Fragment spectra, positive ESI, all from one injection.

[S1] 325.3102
325.3080 100 C21H41O2+ precursor
307.2986 11 C21H39O+ loss of H2O
289.2893 9 C21H37+ loss of 2 H2O
165.1637 5 C12H21+
163.1481 9 C12H19+
157.1221 9 C9H17O2+
151.1478 8 C11H19+
149.1322 11 C11H17+
139.1117 7 C9H15O+
137.1323 15 C10H17+
135.1167 10 C10H15+
129.0909 15 C7H13O2+
125.1325 6 C9H17+
123.1168 30 C9H15+
121.1011 12 C9H13+
111.1168 11 C8H15+
111.0804 9 C7H11O+
109.1012 30 C8H13+
107.0856 7 C8H11+
99.0804 5 C6H11O+
97.1012 16 C7H13+
95.0855 24 C7H11+
ID: Ion C21H41O2+, likely [M+H]+ of C21H40O2; structure open. Confidence 0.83. Eluted at 1693 s.

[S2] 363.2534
345.3158 12
307.2649 6 C20H35O2+ loss of C2O2
279.2311 6 C18H31O2+ loss of C4H4O2
223.1686 5 C14H23O2+
167.1069 6 C10H15O2+
163.1476 6 C12H19+
153.0911 10 C9H13O2+
151.1480 6 C11H19+
149.1329 8 C11H17+
149.0232 100 C8H5O3+
139.0753 8 C8H11O2+
137.1324 10 C10H17+
137.0959 8 C9H13O+
135.1168 6 C10H15+
123.1168 16 C9H15+
123.0802 7 C8H11O+
121.1012 11 C9H13+
111.1170 7 C8H15+
109.1012 16 C8H13+
107.0857 8 C8H11+
97.1013 11 C7H13+
95.0856 13 C7H11+
ID: Ion C22H35O4+, likely [M+H]+ of C22H34O4; structure open. Likely class: Benzene and substituted derivatives. Confidence 0.94. Eluted at 1722 s.

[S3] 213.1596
213.1594 77 C11H21N2O2+ precursor
196.1692 4
154.1227 3
153.1386 100 C9H17N2+ loss of C2H4O2
138.1277 23 C9H16N+ loss of C2H5NO2
114.0914 4
113.1073 2
112.1122 42 C7H14N+
98.0965 52 C6H12N+
96.0809 7 C6H10N+
95.0857 2
ID: Ion C11H21N2O2+, likely [M+H]+ of C11H20N2O2; structure open. Confidence 0.90. Eluted at 1758 s.

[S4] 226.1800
226.1802 100 C13H24NO2+ precursor
209.1536 22 C13H21O2+ loss of NH3
208.1696 20 C13H22NO+ loss of H2O
198.1853 6 C12H24NO+ loss of CO
191.1431 12 C13H19O+ loss of H2O + NH3
181.1586 5 C12H21O+ loss of CH3NO
180.1747 12 C12H22N+ loss of CH2O2
173.1325 33 C13H17+ loss of 2 H2O + NH3
167.1543 2
163.1482 17 C12H19+ loss of CH5NO2
149.1326 5 C11H17+ loss of C2H7NO2
147.1170 3 C11H15+ loss of C2H9NO2
135.1170 1
131.0856 5 C10H11+ loss of C3H13NO2
125.0962 2 C8H13O+
121.1013 4 C9H13+
111.0806 2 C7H11O+
109.1013 2 C8H13+
107.0857 9 C8H11+
97.0650 2 C6H9O+
95.0857 9 C7H11+
93.0700 3 C7H9+
ID: The ion is C13H24NO2+. Confidence 1.00. Eluted at 1771 s.

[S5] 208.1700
208.1689 100 C13H22NO+ precursor
191.1427 28 C13H19O+ loss of NH3
190.1579 1 C13H20N+ loss of H2O
180.1745 5 C12H22N+ loss of CO
173.1323 19 C13H17+ loss of H2O + NH3
163.1481 4 C12H19+ loss of CH3NO
152.0521 1
149.1321 4 C11H17+ loss of C2H5NO
147.1172 1 C11H15+ loss of C2H7NO
131.0852 1
114.0918 1
107.0855 3 C8H11+
104.8498 1
95.0856 3 C7H11+
93.0696 2 C7H9+
ID: The ion is C13H22NO+. Confidence 0.99. Eluted at 1684 s.

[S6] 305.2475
305.2469 100 C20H33O2+ precursor
287.2367 5 C20H31O+ loss of H2O
217.1581 3 C15H21O+ loss of C5H12O
203.1427 10 C14H19O+
189.1270 3 C13H17O+
179.1064 5 C11H15O2+
177.1273 3 C12H17O+
175.1116 30 C12H15O+
165.1636 4 C12H21+
165.0908 22 C10H13O2+
163.1117 3 C11H15O+
161.0959 7 C11H13O+
151.0752 21 C9H11O2+
149.0959 15 C10H13O+
147.0805 4 C10H11O+
135.0804 29 C9H11O+
123.1167 3 C9H15+
111.1168 2 C8H15+
109.1012 5 C8H13+
107.0492 3 C7H7O+
97.1013 2 C7H13+
95.0856 3 C7H11+
ID: The ion is C20H33O2+. Confidence 1.00. Eluted at 1658 s.

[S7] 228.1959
228.1957 66 C13H26NO2+ precursor
211.1692 26 C13H23O2+ loss of NH3
210.1852 65 C13H24NO+ loss of H2O
193.1586 59 C13H21O+ loss of H2O + NH3
175.1481 100 C13H19+ loss of 2 H2O + NH3
151.1483 15 C11H19+ loss of C2H7NO2
151.1119 6 C10H15O+ loss of C3H11NO
149.1326 9 C11H17+ loss of C2H9NO2
147.1170 12 C11H15+ loss of C2H11NO2
137.0962 11
135.1170 7 C10H15+ loss of C3H11NO2
133.1013 19 C10H13+ loss of C3H13NO2
129.0912 6 C7H13O2+ loss of C6H13N
123.1170 8 C9H15+
121.1013 5 C9H13+
119.0857 14 C9H11+
111.0806 9 C7H11O+
109.1013 48 C8H13+
97.1013 19 C7H13+
97.0650 5 C6H9O+
95.0857 50 C7H11+
93.0701 6 C7H9+
ID: The ion is C13H26NO2+. Confidence 1.00. Eluted at 1764 s.

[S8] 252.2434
252.2439 22 C15H30N3+ precursor
210.1485 2
195.1852 20 C12H23N2+ loss of C3H7N
180.1744 13 C12H22N+ loss of C3H8N2
155.1541 6 C9H19N2+ loss of C6H11N
153.1385 46 C9H17N2+ loss of C6H13N
140.1433 100 C9H18N+
138.1277 11 C9H16N+
113.1073 2
98.0965 7 C6H12N+
ID: Ion C15H30N3+, likely [M+H]+ of C15H29N3; structure open. Confidence 0.98. Eluted at 1650 s.

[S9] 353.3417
353.3401 27 C23H45O2+ precursor
335.3283 16 C23H43O+ loss of H2O
335.2953 22
267.2684 14 C18H35O+ loss of C5H10O
211.2052 14 C14H27O+
191.1792 32 C14H23+
177.1635 21 C13H21+
169.1586 14 C11H21O+
165.1636 29 C12H21+
163.1481 15 C12H19+
151.1481 58 C11H19+
149.1322 31 C11H17+
137.1325 50 C10H17+
135.1167 19 C10H15+
127.1116 19 C8H15O+
125.1323 16 C9H17+
123.1168 93 C9H15+
121.1011 20 C9H13+
111.1169 68 C8H15+
109.1012 100 C8H13+
97.1013 65 C7H13+
95.0856 55 C7H11+
ID: Ion C23H45O2+, likely [M+H]+ of C23H44O2; structure open. Confidence 0.92. Eluted at 1640 s.

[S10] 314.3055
314.3062 100 C19H40NO2+ precursor
296.3309 7
296.2948 65 C19H38NO+ loss of H2O
283.2632 9 C18H35O2+ loss of CH5N
268.2994 1
265.2524 2
247.2417 3 C18H31+ loss of CH9NO2
242.2840 2
240.2326 2
184.1693 2
170.1537 2
156.1382 3 C9H18NO+
149.1323 2
142.1228 4 C8H16NO+
135.1173 2
128.1070 6 C7H14NO+
121.1014 2
114.0915 5 C6H12NO+
111.1170 3 C8H15+
100.0759 2
97.1012 5 C7H13+
95.0856 2
ID: Ion C19H40NO2+, likely [M+H]+ of C19H39NO2; structure open. Likely class: Fatty Acyls. Confidence 0.93. Eluted at 1726 s.

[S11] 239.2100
239.2114 100 C14H27N2O+ precursor
222.1849 16 C14H24NO+ loss of NH3
221.2011 10 C14H25N2+ loss of H2O
197.0402 1
196.1693 12 C12H22NO+ loss of C2H5N
182.1537 38 C11H20NO+ loss of C3H7N
179.1439 1
178.1589 3 C12H20N+ loss of C2H7NO
165.1272 2 C11H17O+ loss of C3H10N2
164.1432 7 C11H18N+ loss of C3H9NO
156.1381 1
140.1263 1
139.1230 1
139.1117 6 C9H15O+
138.1276 6 C9H16N+
127.1310 2
126.1277 2 C8H16N+
125.0960 4 C8H13O+
124.1120 8 C8H14N+
116.9680 1
98.0965 5 C6H12N+
ID: The ion is C14H27N2O+. Confidence 0.95. Eluted at 1651 s.

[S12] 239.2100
239.2115 100 C14H27N2O+ precursor
222.1850 14 C14H24NO+ loss of NH3
221.2011 10 C14H25N2+ loss of H2O
197.0407 1
196.1693 12 C12H22NO+ loss of C2H5N
182.1537 37 C11H20NO+ loss of C3H7N
179.1437 1
178.1589 3 C12H20N+ loss of C2H7NO
165.1272 1
164.1433 7 C11H18N+ loss of C3H9NO
156.1381 1
142.1225 1
140.1263 1
139.1231 1
139.1117 6 C9H15O+
138.1277 6 C9H16N+
127.1310 2
126.1276 2 C8H16N+
125.0961 4 C8H13O+
124.1121 8 C8H14N+
116.9680 1
98.0965 5 C6H12N+
ID: The ion is C14H27N2O+. Confidence 0.95. Eluted at 1717 s.

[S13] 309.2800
309.2780 100 C20H37O2+ precursor
291.2682 23 C20H35O+ loss of H2O
273.2573 6 C20H33+ loss of 2 H2O
263.2730 5 C19H35+ loss of CH2O2
221.1896 4 C15H25O+ loss of C5H12O
207.1740 7 C14H23O+
193.1584 5 C13H21O+
183.1377 7 C11H19O2+
179.1793 5 C13H23+
179.1428 7 C12H19O+
165.1637 8 C12H21+
165.1273 10 C11H17O+
155.1066 5 C9H15O2+
151.1481 7 C11H19+
151.1116 5 C10H15O+
141.0910 11 C8H13O2+
137.1325 13 C10H17+
123.1168 13 C9H15+
111.1169 6 C8H15+
109.1012 15 C8H13+
97.1012 8 C7H13+
95.0856 12 C7H11+
ID: The ion is C20H37O2+. Confidence 1.00. Eluted at 1617 s.

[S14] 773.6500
571.9749 4
478.9366 3
427.8228 4
195.0322 3
185.0775 6
184.0730 100 C5H15NO4P+
162.8094 4
142.9478 4
134.9492 4
ID: sphingomyelin; SM 39:1;O2; C44H89N2O6P; [M+H]+. Only the total of carbons and double bonds is known. Eluted at 1779 s.

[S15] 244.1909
244.1909 11 C13H26NO3+ precursor
227.1640 31 C13H23O3+ loss of NH3
199.1690 2
198.1851 15 C12H24NO+ loss of CH2O2
181.1585 99 C12H21O+ loss of CH5NO2
163.1481 100 C12H19+ loss of CH7NO3
139.1118 4
135.1169 4
125.0961 5 C8H13O+
123.1169 4 C9H15+
121.1012 18 C9H13+
114.0914 3
111.1169 7 C8H15+
111.0806 7 C7H11O+
109.1013 4 C8H13+
107.0856 11 C8H11+
100.0758 2
99.0805 3
97.1013 27 C7H13+
97.0650 5 C6H9O+
95.0857 11 C7H11+
93.0700 4 C7H9+
ID: The ion is C13H26NO3+. Confidence 1.00. Eluted at 1769 s.

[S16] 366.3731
366.3729 100 C24H48NO+ precursor
324.3268 3 C21H42NO+ loss of C3H6
310.3105 7 C20H40NO+ loss of C4H8
296.2946 9 C19H38NO+ loss of C5H10
282.2792 11 C18H36NO+ loss of C6H12
268.2632 11 C17H34NO+ loss of C7H14
254.2477 11 C16H32NO+
240.2319 11 C15H30NO+
226.2164 9 C14H28NO+
212.2005 9 C13H26NO+
198.1850 7 C12H24NO+
184.1694 6 C11H22NO+
170.1539 4 C10H20NO+
156.1385 3 C9H18NO+
142.1227 2 C8H16NO+
137.1322 1 C10H17+
128.1071 1 C7H14NO+
123.1167 1 C9H15+
111.1171 2 C8H15+
109.1011 1 C8H13+
97.1011 3 C7H13+
95.0857 1 C7H11+
ID: The ion is C24H48NO+. Likely class: Fatty Acyls. Confidence 1.00. Eluted at 1801 s.

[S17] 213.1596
213.1591 39 C11H21N2O2+ precursor
196.1693 3
171.1488 2
156.1380 3
154.1225 4
153.1384 100 C9H17N2+ loss of C2H4O2
138.1276 22 C9H16N+ loss of C2H5NO2
114.0912 4 C6H12NO+ loss of C5H9NO
113.1072 3
112.1121 44 C7H14N+
100.1120 3
99.0804 3
98.0965 64 C6H12N+
96.0808 9 C6H10N+
95.0856 3
ID: Ion C11H21N2O2+, likely [M+H]+ of C11H20N2O2; structure open. Confidence 0.90. Eluted at 1610 s.

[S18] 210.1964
210.1955 18 C12H24N3+ precursor
193.1694 8 C12H21N2+ loss of NH3
192.1379 5
178.1222 3
168.1385 3
164.1068 6
153.1384 100 C9H17N2+ loss of C3H7N
153.1094 3
151.1232 2
150.1275 3
150.0911 3
149.1195 4
148.1121 5
138.1275 32 C9H16N+ loss of C3H8N2
136.1121 2
113.1072 10 C6H13N2+ loss of C6H11N
98.0965 15 C6H12N+
96.0807 3
ID: Ion C12H24N3+, likely [M+H]+ of C12H23N3; structure open. Confidence 0.85. Eluted at 1729 s.

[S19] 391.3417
335.2136 4
167.0914 33 C6H15O5+
167.0347 7
149.0809 76 C6H13O4+
149.0234 73
137.1318 4 C10H17+
137.0958 4 C9H13O+
133.0860 49
131.0704 100 C6H11O3+
123.1170 6 C9H15+
123.0806 4 C8H11O+
119.0705 24 C5H11O3+
115.0755 29 C6H11O2+
113.0596 7 C6H9O2+
111.1169 7 C8H15+
109.1011 9 C8H13+
105.0549 6 C4H9O3+
103.0753 5 C5H11O2+
101.0599 27 C5H9O2+
97.1012 13 C7H13+
95.0854 9 C7H11+
93.0548 23 C3H9O3+
ID: Ion C22H47O5+, likely [M+H]+ of C22H46O5; structure open. Confidence 0.98. Eluted at 1687 s.
Candidates for C22H46O5 [M+H]+, with the chance of each: CC(C)CCCC(C)CCCC(C)CCCOCC(O)COCC(O)CO 0.26; 3-(3-hexadecoxy-2-hydroxypropoxy)propane-1,2-diol, CCCCCCCCCCCCCCCCOCC(O)COCC(O)CO 0.14; something else 0.60

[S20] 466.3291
466.3288 21 C23H49NO6P+ precursor
448.3185 21 C23H47NO5P+ loss of H2O
392.2927 13 C20H43NO4P+ loss of C3H6O2
312.3262 43 C20H42NO+
294.3154 100 C20H40N+
155.0103 4
ID: Ion C23H49NO6P+, likely [M+H]+ of C23H48NO6P; structure open. Likely class: Glycerophospholipids. Confidence 0.98. Eluted at 1649 s.

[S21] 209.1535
209.1532 100 C13H21O2+ precursor
192.1472 1
191.1429 18 C13H19O+ loss of H2O
173.1324 19 C13H17+ loss of 2 H2O
166.1226 3
163.1481 8 C12H19+ loss of CH2O2
152.1068 3
149.1324 12 C11H17+ loss of C2H4O2
149.0960 2 C10H13O+ loss of C3H8O
147.1169 4 C11H15+ loss of C2H6O2
145.1010 1 C11H13+ loss of C2H8O2
135.0805 3 C9H11O+ loss of C4H10O
133.1012 3 C10H13+ loss of C3H8O2
131.0856 5 C10H11+ loss of C3H10O2
121.1012 3 C9H13+ loss of C4H8O2
111.0805 2 C7H11O+ loss of C6H10O
109.1012 6 C8H13+
109.0648 1 C7H9O+
107.0856 10 C8H11+
97.0649 3 C6H9O+
95.0856 20 C7H11+
93.0700 5 C7H9+
ID: The ion is C13H21O2+. Confidence 1.00. Eluted at 1776 s.

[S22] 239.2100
239.2114 100 C14H27N2O+ precursor
237.1963 1
222.1849 15 C14H24NO+ loss of NH3
221.2010 10 C14H25N2+ loss of H2O
197.0403 1
196.1693 12 C12H22NO+ loss of C2H5N
182.1536 38 C11H20NO+ loss of C3H7N
179.1441 1
178.1589 3 C12H20N+ loss of C2H7NO
165.1273 1
164.1432 7 C11H18N+ loss of C3H9NO
156.1382 1
140.1263 1
139.1230 1
139.1116 6 C9H15O+
138.1277 6 C9H16N+
127.1309 2
126.1276 2 C8H16N+
125.0960 4 C8H13O+
124.1120 8 C8H14N+
116.9680 1
98.0965 4 C6H12N+
ID: The ion is C14H27N2O+. Confidence 0.95. Eluted at 1796 s.

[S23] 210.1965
210.1954 23 C12H24N3+ precursor
193.1693 10 C12H21N2+ loss of NH3
192.1374 4
168.1382 3
164.1067 6
153.1385 100 C9H17N2+ loss of C3H7N
152.1065 2
151.1223 3
150.1273 4
150.0916 3
149.1198 5
148.1121 7
138.1276 34 C9H16N+ loss of C3H8N2
136.1125 2
113.1073 10 C6H13N2+ loss of C6H11N
98.0965 16 C6H12N+
96.0809 4
ID: Ion C12H24N3+, likely [M+H]+ of C12H23N3; structure open. Confidence 0.85. Eluted at 1613 s.

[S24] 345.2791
345.2788 91 C23H37O2+ precursor
219.1378 7 C14H19O2+
215.1429 2
201.1272 100 C14H17O+
177.0909 6 C11H13O2+
173.0959 24 C12H13O+
149.0597 3
ID: The ion is C23H37O2+. Confidence 0.97. Eluted at 1816 s.

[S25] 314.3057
314.3054 90 C19H40NO2+ precursor
296.3306 3
296.2943 5 C19H38NO+ loss of H2O
286.3102 7 C18H40NO+ loss of CO
283.2631 100 C18H35O2+ loss of CH5N
242.2840 2
109.1010 2
95.0855 2
ID: The ion is C19H40NO2+. Confidence 1.00. Eluted at 1631 s.

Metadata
Species: Homo sapiens
Mass spectrometer: LTQ Orbitrap Velos
Preparation in this study: MPLEx chloroform/methanol extraction; lipid (organic) phase analysed by LC-MS/MS on LTQ Orbitrap Velos, positive mode, HSS T3 column.
Material: primary human airway epithelial cells
Method: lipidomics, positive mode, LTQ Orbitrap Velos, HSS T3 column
Treatment: mock infection
Time: 36 h
Extract: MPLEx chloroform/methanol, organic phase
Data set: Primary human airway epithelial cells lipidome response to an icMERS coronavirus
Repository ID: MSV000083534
